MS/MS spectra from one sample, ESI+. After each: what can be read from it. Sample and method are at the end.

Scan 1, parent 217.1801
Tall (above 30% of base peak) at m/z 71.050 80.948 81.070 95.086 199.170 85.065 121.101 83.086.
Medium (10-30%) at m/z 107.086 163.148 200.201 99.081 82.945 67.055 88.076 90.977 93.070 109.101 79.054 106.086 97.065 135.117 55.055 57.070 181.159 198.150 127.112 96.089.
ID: C12H25O3+; most likely C12H24O3 as [M+H]+. No structure assigned. RT 177 s.
Fragment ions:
- 199.170: C12H23O2+
- 181.159: C12H21O+
- 163.148: C12H19+
- 135.117: C10H15+
- 127.112: C8H15O+
- 121.101: C9H13+
- 109.101: C8H13+
- 107.086: C8H11+
- 99.081: C6H11O+
- 97.065: C6H9O+
- 95.086: C7H11+
- 93.070: C7H9+
- 85.065: C5H9O+
- 83.086: C6H11+
- 81.070: C6H9+
- 79.054: C6H7+
- 71.050: C4H7O+
- 67.055: C5H7+
- 57.070: C4H9+
- 55.055: C4H7+

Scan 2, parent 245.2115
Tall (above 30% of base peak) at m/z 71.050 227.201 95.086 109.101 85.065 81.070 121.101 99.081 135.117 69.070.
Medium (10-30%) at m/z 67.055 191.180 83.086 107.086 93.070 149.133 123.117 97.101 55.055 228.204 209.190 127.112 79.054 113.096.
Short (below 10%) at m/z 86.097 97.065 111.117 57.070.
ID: Ion formula C14H29O3+; adduct and structure open. RT 214 s.
Fragment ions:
- 227.201: C14H27O2+
- 209.190: C14H25O+
- 191.180: C14H23+
- 149.133: C11H17+
- 127.112: C8H15O+
- 123.117: C9H15+
- 121.101: C9H13+
- 113.096: C7H13O+
- 111.117: C8H15+
- 109.101: C8H13+
- 107.086: C8H11+
- 99.081: C6H11O+
- 97.101: C7H13+
- 97.065: C6H9O+
- 95.086: C7H11+
- 93.070: C7H9+
- 85.065: C5H9O+
- 83.086: C6H11+
- 81.070: C6H9+
- 79.054: C6H7+
- 71.050: C4H7O+
- 69.070: C5H9+
- 67.055: C5H7+
- 57.070: C4H9+
- 55.055: C4H7+

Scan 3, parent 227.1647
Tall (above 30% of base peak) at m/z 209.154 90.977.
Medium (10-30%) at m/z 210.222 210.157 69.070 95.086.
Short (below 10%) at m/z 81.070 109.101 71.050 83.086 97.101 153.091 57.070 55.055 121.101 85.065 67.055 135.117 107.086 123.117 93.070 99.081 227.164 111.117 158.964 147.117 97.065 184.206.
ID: C13H23O3+; most likely C13H22O3 as [M+H]+. No structure assigned. RT 219 s.
Fragment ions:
- 227.164: precursor
- 209.154: C13H21O2+
- 153.091: C9H13O2+
- 135.117: C10H15+
- 121.101: C9H13+
- 109.101: C8H13+
- 107.086: C8H11+
- 97.101: C7H13+
- 95.086: C7H11+
- 85.065: C5H9O+
- 83.086: C6H11+
- 81.070: C6H9+
- 71.050: C4H7O+
- 69.070: C5H9+
- 67.055: C5H7+
- 57.070: C4H9+
- 55.055: C4H7+

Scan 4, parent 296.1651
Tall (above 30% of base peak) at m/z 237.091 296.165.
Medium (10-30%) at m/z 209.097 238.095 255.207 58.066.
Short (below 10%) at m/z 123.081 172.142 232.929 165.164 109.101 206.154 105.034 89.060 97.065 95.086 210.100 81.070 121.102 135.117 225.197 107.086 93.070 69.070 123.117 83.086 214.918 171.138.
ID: Ion formula C19H22NO2+; adduct and structure open. RT 221 s.
Fragment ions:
- 296.165: precursor
- 237.091: C16H13O2+
- 209.097: C15H13O+
- 135.117: C10H15+
- 123.081: C8H11O+
- 121.102: C9H13+
- 109.101: C8H13+
- 105.034: C7H5O+
- 97.065: C6H9O+
- 95.086: C7H11+
- 81.070: C6H9+
- 58.066: C3H8N+

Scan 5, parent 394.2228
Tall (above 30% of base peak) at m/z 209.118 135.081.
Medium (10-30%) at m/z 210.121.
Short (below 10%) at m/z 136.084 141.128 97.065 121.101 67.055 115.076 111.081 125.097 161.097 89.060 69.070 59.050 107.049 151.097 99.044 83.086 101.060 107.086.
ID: Best structure, with high confidence: Bisphenol A bis(2,3-dihydroxypropyl) ether, CC(C)(c1ccc(OCC(O)CO)cc1)c1ccc(OCC(O)CO)cc1 (C21H28O6, [M+NH4]+). Class: Benzene and substituted derivatives. RT 213 s.
Ranked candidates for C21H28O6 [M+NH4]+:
- Bisphenol A bis(2,3-dihydroxypropyl) ether, CC(C)(c1ccc(OCC(O)CO)cc1)c1ccc(OCC(O)CO)cc1, p=0.91
- something else, p=0.09
Fragment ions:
- 209.118: C12H17O3+
- 135.081: C9H11O+

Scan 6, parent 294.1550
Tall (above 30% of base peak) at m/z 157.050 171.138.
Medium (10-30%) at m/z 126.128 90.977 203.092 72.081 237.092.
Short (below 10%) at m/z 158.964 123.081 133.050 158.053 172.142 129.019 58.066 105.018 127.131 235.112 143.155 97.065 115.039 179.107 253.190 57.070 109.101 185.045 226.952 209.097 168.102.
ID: Ion formula C12H24NO7+; adduct and structure open. RT 210 s.
Fragment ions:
- 203.092: C9H15O5+
- 171.138: C10H19O2+
- 157.050: C7H9O4+
- 133.050: C5H9O4+
- 129.019: C5H5O4+
- 123.081: C8H11O+

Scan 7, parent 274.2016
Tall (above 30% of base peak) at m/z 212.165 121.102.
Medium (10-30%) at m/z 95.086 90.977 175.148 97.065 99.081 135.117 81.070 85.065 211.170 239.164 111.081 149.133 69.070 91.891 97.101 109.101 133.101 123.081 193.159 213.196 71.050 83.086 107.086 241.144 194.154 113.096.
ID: Ion formula C14H28NO4+; adduct and structure open. RT 213 s.
Fragment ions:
- 239.164: C14H23O3+
- 212.165: C12H22NO2+
- 211.170: C13H23O2+
- 194.154: C12H20NO+
- 193.159: C13H21O+
- 175.148: C13H19+
- 149.133: C11H17+
- 135.117: C10H15+
- 133.101: C10H13+
- 123.081: C8H11O+
- 121.102: C9H13+
- 113.096: C7H13O+
- 111.081: C7H11O+
- 109.101: C8H13+
- 107.086: C8H11+
- 99.081: C6H11O+
- 97.101: C7H13+
- 97.065: C6H9O+
- 95.086: C7H11+
- 85.065: C5H9O+
- 83.086: C6H11+
- 81.070: C6H9+
- 71.050: C4H7O+
- 69.070: C5H9+

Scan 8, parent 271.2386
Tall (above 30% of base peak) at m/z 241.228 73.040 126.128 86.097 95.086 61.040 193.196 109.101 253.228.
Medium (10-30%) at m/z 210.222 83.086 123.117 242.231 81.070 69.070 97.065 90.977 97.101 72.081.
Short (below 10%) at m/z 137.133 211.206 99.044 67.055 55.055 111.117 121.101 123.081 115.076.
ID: Ion C15H31N2O2+; neutral C15H30N2O2, RDBE 2; structure open. RT 217 s.
Fragment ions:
- 253.228: C15H29N2O+
- 241.228: C14H29N2O+
- 211.206: C14H27O+
- 210.222: C14H28N+
- 193.196: C14H25+
- 137.133: C10H17+
- 126.128: C8H16N+
- 123.117: C9H15+
- 123.081: C8H11O+
- 121.101: C9H13+
- 115.076: C6H11O2+
- 111.117: C8H15+
- 109.101: C8H13+
- 99.044: C5H7O2+
- 97.101: C7H13+
- 97.065: C6H9O+
- 95.086: C7H11+
- 86.097: C5H12N+
- 83.086: C6H11+
- 81.070: C6H9+
- 73.040: C2H5N2O+
- 72.081: C4H10N+
- 69.070: C5H9+
- 67.055: C5H7+
- 55.055: C4H7+

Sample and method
MS platform: Q Exactive
Study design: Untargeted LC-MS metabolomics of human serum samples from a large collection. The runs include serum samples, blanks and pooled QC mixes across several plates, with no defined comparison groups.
Run details: run type: blank
Title: U19 T1000 Serum Untargeted Metabolomics
Tags: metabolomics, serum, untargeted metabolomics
